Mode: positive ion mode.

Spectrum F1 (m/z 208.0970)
84.9602 -> I=3,
120.0807 -> I=100 C8H10N+ phenylalanine immonium,
162.0908 -> I=11 C10H12NO+ (CH2O2 lost),
166.0856 -> I=27 C9H12NO2+ (C2H2O lost)
Result: N-acetylphenylalanine, C11H13NO3, [M+H]+, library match (level 2). SMILES c1cccc(CC(NC(C)=O)C(=O)O)c1. Retention time: 3219 s.

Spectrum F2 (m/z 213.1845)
55.0551 -> I=11 C4H7+ (C9H18O2 lost),
57.0343 -> I=11 C3H5O+ (C10H20O lost),
67.0550 -> I=18 C5H7+ (C8H18O2 lost),
69.0706 -> I=14 C5H9+ (C8H16O2 lost),
71.0498 -> I=24 C4H7O+ (C9H18O lost),
81.0704 -> I=45 C6H9+ (C7H16O2 lost),
83.0859 -> I=11 C6H11+ (C7H14O2 lost),
85.0652 -> I=11 C5H9O+ (C8H16O lost),
93.0703 -> I=12 C7H9+ (C6H16O2 lost),
95.0858 -> I=60 C7H11+ (C6H14O2 lost),
97.1013 -> I=10 C7H13+ (C6H12O2 lost),
107.0855 -> I=18 C8H11+ (C5H14O2 lost),
109.1015 -> I=19 C8H13+ (C5H12O2 lost),
121.1009 -> I=23,
135.1165 -> I=21 C10H15+ (C3H10O2 lost),
137.1323 -> I=12 C10H17+ (C3H8O2 lost),
177.1631 -> I=25 C13H21+ (2 H2O lost),
213.1841 -> I=100 C13H25O2+ precursor
Result: Ion C13H25O2+, likely [M+H]+ of C13H24O2; structure open. Retention time: 3220 s.

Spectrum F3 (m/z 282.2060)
82.0653 -> I=7 C5H8N+,
163.9084 -> I=5,
186.8087 -> I=6,
194.1896 -> I=11 C13H24N+ (C3H4O3 lost),
205.1578 -> I=21 C14H21O+ (C2H7NO2 lost),
207.1745 -> I=6 C14H23O+ (C2H5NO2 lost),
222.1845 -> I=75 C14H24NO+ (C2H4O2 lost),
232.8117 -> I=5,
236.1998 -> I=15 C15H26NO+ (CH2O2 lost),
240.1947 -> I=100 C14H26NO2+ (C2H2O lost),
264.1946 -> I=10 C16H26NO2+ (H2O lost),
282.2050 -> I=7 C16H28NO3+ precursor
Result: Ion formula probably C16H28NO3+. Retention time: 3220 s.

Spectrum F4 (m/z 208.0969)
120.0807 -> I=100 C8H10N+ phenylalanine immonium,
162.0907 -> I=13 C10H12NO+ (CH2O2 lost),
166.0858 -> I=31 C9H12NO2+ (C2H2O lost)
Result: [M+H]+ of N-acetylphenylalanine (C11H13NO3); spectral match. CC(=O)NC(Cc1ccccc1)C(=O)O. Retention time: 3220 s.

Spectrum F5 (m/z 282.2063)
58.9593 -> I=4,
70.0662 -> I=6,
82.0657 -> I=9 C5H8N+,
95.0861 -> I=8 C7H11+ (C9H17NO3 lost),
102.0557 -> I=5 C4H8NO2+ (C12H20O lost),
107.0854 -> I=6 C8H11+ (C8H17NO3 lost),
194.1900 -> I=16 C13H24N+ (C3H4O3 lost),
204.1747 -> I=5 C14H22N+ (C2H6O3 lost),
205.1584 -> I=21 C14H21O+ (C2H7NO2 lost),
207.1744 -> I=11 C14H23O+ (C2H5NO2 lost),
213.8701 -> I=5,
222.1846 -> I=73 C14H24NO+ (C2H4O2 lost),
236.1999 -> I=9 C15H26NO+ (CH2O2 lost),
240.1948 -> I=100 C14H26NO2+ (C2H2O lost),
264.1956 -> I=15 C16H26NO2+ (H2O lost),
268.2469 -> I=6
Result: Composition C16H28NO3+; not identified further. Retention time: 3221 s.

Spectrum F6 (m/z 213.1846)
55.0551 -> I=13 C4H7+ (C9H18O2 lost),
57.0343 -> I=14 C3H5O+ (C10H20O lost),
67.0549 -> I=16 C5H7+ (C8H18O2 lost),
69.0706 -> I=11 C5H9+ (C8H16O2 lost),
71.0498 -> I=25 C4H7O+ (C9H18O lost),
81.0704 -> I=50 C6H9+ (C7H16O2 lost),
83.0859 -> I=17 C6H11+ (C7H14O2 lost),
85.0652 -> I=13 C5H9O+ (C8H16O lost),
93.0703 -> I=13 C7H9+ (C6H16O2 lost),
95.0858 -> I=67 C7H11+ (C6H14O2 lost),
99.0806 -> I=11 C6H11O+ (C7H14O lost),
107.0855 -> I=16 C8H11+ (C5H14O2 lost),
109.1012 -> I=19 C8H13+ (C5H12O2 lost),
121.1010 -> I=31,
123.1164 -> I=10 C9H15+ (C4H10O2 lost),
135.1166 -> I=22 C10H15+ (C3H10O2 lost),
177.1631 -> I=22 C13H21+ (2 H2O lost),
213.1840 -> I=100 C13H25O2+ precursor
Result: Ion C13H25O2+, likely [M+H]+ of C13H24O2; structure open. Retention time: 3222 s.

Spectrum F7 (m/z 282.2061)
82.0657 -> I=4 C5H8N+,
95.0862 -> I=4 C7H11+ (C9H17NO3 lost),
150.9021 -> I=5,
194.1902 -> I=12 C13H24N+ (C3H4O3 lost),
205.1587 -> I=20 C14H21O+ (C2H7NO2 lost),
207.1747 -> I=7 C14H23O+ (C2H5NO2 lost),
222.1843 -> I=65 C14H24NO+ (C2H4O2 lost),
236.1638 -> I=4 C14H22NO2+ (C2H6O lost),
236.2005 -> I=9 C15H26NO+ (CH2O2 lost),
240.1951 -> I=100 C14H26NO2+ (C2H2O lost),
240.2186 -> I=6,
264.1956 -> I=8 C16H26NO2+ (H2O lost)
Result: Ion formula probably C16H28NO3+. Retention time: 3223 s.

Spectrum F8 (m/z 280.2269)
122.0962 -> I=4 C8H12N+ (C9H18O2 lost),
136.0754 -> I=9 C8H10NO+ (C9H20O lost),
223.1331 -> I=3,
234.1841 -> I=4 C15H24NO+ (C2H6O lost),
234.2209 -> I=12 C16H28N+ (CH2O2 lost),
262.2154 -> I=100 C17H28NO+ (H2O lost),
280.2260 -> I=53 C17H30NO2+ precursor
Result: Ion C17H30NO2+, likely [M+H]+ of C17H29NO2; structure open. Retention time: 3223 s.

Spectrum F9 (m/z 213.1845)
55.0550 -> I=13 C4H7+ (C9H18O2 lost),
57.0343 -> I=13 C3H5O+ (C10H20O lost),
67.0549 -> I=18 C5H7+ (C8H18O2 lost),
69.0706 -> I=14 C5H9+ (C8H16O2 lost),
71.0497 -> I=20 C4H7O+ (C9H18O lost),
81.0704 -> I=48 C6H9+ (C7H16O2 lost),
83.0859 -> I=14 C6H11+ (C7H14O2 lost),
85.0654 -> I=12 C5H9O+ (C8H16O lost),
93.0702 -> I=14 C7H9+ (C6H16O2 lost),
95.0858 -> I=65 C7H11+ (C6H14O2 lost),
99.0804 -> I=12 C6H11O+ (C7H14O lost),
107.0857 -> I=17 C8H11+ (C5H14O2 lost),
109.1012 -> I=21 C8H13+ (C5H12O2 lost),
121.1009 -> I=26,
135.1166 -> I=23 C10H15+ (C3H10O2 lost),
139.0391 -> I=13,
177.1633 -> I=25 C13H21+ (2 H2O lost),
213.1841 -> I=100 C13H25O2+ precursor
Result: Ion C13H25O2+, likely [M+H]+ of C13H24O2; structure open. Retention time: 3224 s.

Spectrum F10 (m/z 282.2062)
70.0659 -> I=6 C4H8N+,
82.0655 -> I=6 C5H8N+,
95.0856 -> I=4 C7H11+ (C9H17NO3 lost),
161.8116 -> I=4,
194.1891 -> I=10 C13H24N+ (C3H4O3 lost),
202.9179 -> I=3,
204.1736 -> I=4 C14H22N+ (C2H6O3 lost),
205.1580 -> I=15 C14H21O+ (C2H7NO2 lost),
208.8940 -> I=4,
222.1845 -> I=67 C14H24NO+ (C2H4O2 lost),
236.1995 -> I=8 C15H26NO+ (CH2O2 lost),
240.1948 -> I=100 C14H26NO2+ (C2H2O lost),
264.1953 -> I=8 C16H26NO2+ (H2O lost)
Result: Composition C16H28NO3+; not identified further. Retention time: 3224 s.

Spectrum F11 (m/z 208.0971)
120.0806 -> I=100 C8H10N+ phenylalanine immonium,
162.0907 -> I=12 C10H12NO+ (CH2O2 lost),
166.0855 -> I=25 C9H12NO2+ (C2H2O lost)
Result: [M+H]+ of N-acetylphenylalanine (C11H13NO3); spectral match. CC(=O)NC(Cc1ccccc1)C(=O)O. Retention time: 3224 s.

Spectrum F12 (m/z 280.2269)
82.8734 -> I=3,
91.8764 -> I=3,
111.0479 -> I=4,
111.9079 -> I=3,
122.0959 -> I=7 C8H12N+ (C9H18O2 lost),
136.0751 -> I=8 C8H10NO+ (C9H20O lost),
234.2207 -> I=14 C16H28N+ (CH2O2 lost),
262.2155 -> I=100 C17H28NO+ (H2O lost),
267.8719 -> I=4,
280.2260 -> I=53 C17H30NO2+ precursor
Result: Ion C17H30NO2+, likely [M+H]+ of C17H29NO2; structure open. Retention time: 3224 s.

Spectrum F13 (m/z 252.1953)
81.0703 -> I=15 C6H9+ (C9H17NO2 lost),
86.0968 -> I=44 C5H12N+ (C10H14O2 lost),
95.0859 -> I=23 C7H11+ (C8H15NO2 lost),
98.0605 -> I=9 C5H8NO+ (C10H18O lost),
107.0857 -> I=15 C8H11+ (C7H15NO2 lost),
109.1009 -> I=12 C8H13+ (C7H13NO2 lost),
119.0853 -> I=16 C9H11+ (C6H15NO2 lost),
121.1011 -> I=14 C9H13+ (C6H13NO2 lost),
133.1009 -> I=27 C10H13+ (C5H13NO2 lost),
147.1158 -> I=9 C11H15+ (C4H11NO2 lost),
161.0956 -> I=9,
189.1633 -> I=45 C14H21+ (CH5NO2 lost),
207.1737 -> I=22 C14H23O+ (CH3NO lost),
211.1433 -> I=82,
217.1580 -> I=25 C15H21O+ (H2O + NH3 lost),
234.1837 -> I=10 C15H24NO+ (H2O lost),
235.1685 -> I=100 C15H23O2+ (NH3 lost),
252.1952 -> I=35 C15H26NO2+ precursor
Result: Composition C15H26NO2+; not identified further. Retention time: 3225 s.

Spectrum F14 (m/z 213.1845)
57.0344 -> I=14 C3H5O+ (C10H20O lost),
67.0550 -> I=23 C5H7+ (C8H18O2 lost),
69.0705 -> I=18 C5H9+ (C8H16O2 lost),
71.0497 -> I=30 C4H7O+ (C9H18O lost),
81.0704 -> I=57 C6H9+ (C7H16O2 lost),
83.0861 -> I=16 C6H11+ (C7H14O2 lost),
85.0652 -> I=13 C5H9O+ (C8H16O lost),
93.0702 -> I=16 C7H9+ (C6H16O2 lost),
95.0858 -> I=74 C7H11+ (C6H14O2 lost),
97.1014 -> I=12 C7H13+ (C6H12O2 lost),
99.0806 -> I=14 C6H11O+ (C7H14O lost),
107.0857 -> I=20 C8H11+ (C5H14O2 lost),
109.1011 -> I=16 C8H13+ (C5H12O2 lost),
121.1012 -> I=24,
135.1161 -> I=23 C10H15+ (C3H10O2 lost),
137.1322 -> I=14 C10H17+ (C3H8O2 lost),
177.1632 -> I=25 C13H21+ (2 H2O lost),
213.1841 -> I=100 C13H25O2+ precursor
Result: Ion C13H25O2+, likely [M+H]+ of C13H24O2; structure open. Retention time: 3225 s.

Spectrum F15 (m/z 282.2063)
61.0096 -> I=4,
61.0716 -> I=4,
67.0370 -> I=5,
82.0656 -> I=9 C5H8N+,
104.8679 -> I=5,
121.1008 -> I=6 C9H13+ (C7H15NO3 lost),
194.1890 -> I=17 C13H24N+ (C3H4O3 lost),
205.1582 -> I=21 C14H21O+ (C2H7NO2 lost),
207.1734 -> I=6 C14H23O+ (C2H5NO2 lost),
222.1845 -> I=64 C14H24NO+ (C2H4O2 lost),
223.1682 -> I=6 C14H23O2+ (C2H5NO lost),
236.2006 -> I=11 C15H26NO+ (CH2O2 lost),
240.1949 -> I=100 C14H26NO2+ (C2H2O lost),
264.1945 -> I=6 C16H26NO2+ (H2O lost)
Result: Ion formula probably C16H28NO3+. Retention time: 3226 s.

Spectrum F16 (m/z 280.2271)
122.0967 -> I=6 C8H12N+ (C9H18O2 lost),
136.0754 -> I=7 C8H10NO+ (C9H20O lost),
150.0917 -> I=3,
152.0623 -> I=3,
234.2208 -> I=12 C16H28N+ (CH2O2 lost),
262.2154 -> I=100 C17H28NO+ (H2O lost),
280.2263 -> I=59 C17H30NO2+ precursor
Result: Ion C17H30NO2+, likely [M+H]+ of C17H29NO2; structure open. Retention time: 3226 s.

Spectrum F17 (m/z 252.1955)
81.0705 -> I=13 C6H9+ (C9H17NO2 lost),
86.0969 -> I=38 C5H12N+ (C10H14O2 lost),
93.0702 -> I=11 C7H9+ (C8H17NO2 lost),
95.0859 -> I=17 C7H11+ (C8H15NO2 lost),
107.0859 -> I=11 C8H11+ (C7H15NO2 lost),
109.1017 -> I=8 C8H13+ (C7H13NO2 lost),
119.0851 -> I=14 C9H11+ (C6H15NO2 lost),
121.1012 -> I=9 C9H13+ (C6H13NO2 lost),
133.1008 -> I=22 C10H13+ (C5H13NO2 lost),
147.1162 -> I=10 C11H15+ (C4H11NO2 lost),
161.0960 -> I=9,
179.1068 -> I=8 C11H15O2+ (C4H11N lost),
189.1632 -> I=42 C14H21+ (CH5NO2 lost),
207.1734 -> I=24 C14H23O+ (CH3NO lost),
211.1436 -> I=59,
217.1580 -> I=20 C15H21O+ (H2O + NH3 lost),
235.1684 -> I=100 C15H23O2+ (NH3 lost),
252.1949 -> I=29 C15H26NO2+ precursor
Result: Composition C15H26NO2+; not identified further. Retention time: 3226 s.

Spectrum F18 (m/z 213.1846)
67.0548 -> I=16 C5H7+ (C8H18O2 lost),
69.0707 -> I=16 C5H9+ (C8H16O2 lost),
71.0498 -> I=24 C4H7O+ (C9H18O lost),
81.0704 -> I=43 C6H9+ (C7H16O2 lost),
83.0861 -> I=16 C6H11+ (C7H14O2 lost),
85.0653 -> I=15 C5H9O+ (C8H16O lost),
93.0703 -> I=14 C7H9+ (C6H16O2 lost),
95.0858 -> I=62 C7H11+ (C6H14O2 lost),
99.0807 -> I=12 C6H11O+ (C7H14O lost),
107.0858 -> I=13 C8H11+ (C5H14O2 lost),
109.1015 -> I=18 C8H13+ (C5H12O2 lost),
113.0962 -> I=8 C7H13O+ (C6H12O lost),
121.1010 -> I=23,
123.1163 -> I=10 C9H15+ (C4H10O2 lost),
135.1163 -> I=22 C10H15+ (C3H10O2 lost),
137.1321 -> I=10 C10H17+ (C3H8O2 lost),
177.1632 -> I=27 C13H21+ (2 H2O lost),
213.1841 -> I=100 C13H25O2+ precursor
Result: Composition C13H25O2+; not identified further. Retention time: 3226 s.

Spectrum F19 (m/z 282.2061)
54.9371 -> I=6,
71.1011 -> I=5,
82.0657 -> I=10 C5H8N+,
91.8832 -> I=10,
177.1635 -> I=12 C13H21+ (C3H7NO3 lost),
194.1901 -> I=15 C13H24N+ (C3H4O3 lost),
205.1576 -> I=23 C14H21O+ (C2H7NO2 lost),
222.1846 -> I=63 C14H24NO+ (C2H4O2 lost),
236.1998 -> I=12 C15H26NO+ (CH2O2 lost),
240.1953 -> I=100 C14H26NO2+ (C2H2O lost),
264.1948 -> I=14 C16H26NO2+ (H2O lost)
Result: Ion formula probably C16H28NO3+. Retention time: 3227 s.

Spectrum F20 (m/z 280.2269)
52.0254 -> I=3,
101.1069 -> I=3,
122.0968 -> I=4,
136.0755 -> I=12 C8H10NO+ (C9H20O lost),
160.8727 -> I=3,
234.2210 -> I=10 C16H28N+ (CH2O2 lost),
262.2154 -> I=100 C17H28NO+ (H2O lost),
280.2259 -> I=53 C17H30NO2+ precursor
Result: Ion C17H30NO2+, likely [M+H]+ of C17H29NO2; structure open. Retention time: 3227 s.

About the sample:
Species: Streptomyces coelicolor
Acquired on: Diones UltiMate 3000
Preparation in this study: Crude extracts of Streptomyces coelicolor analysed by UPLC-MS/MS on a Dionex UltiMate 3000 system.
Study: Streptomyces data August 2019
Tags: Streptomyces
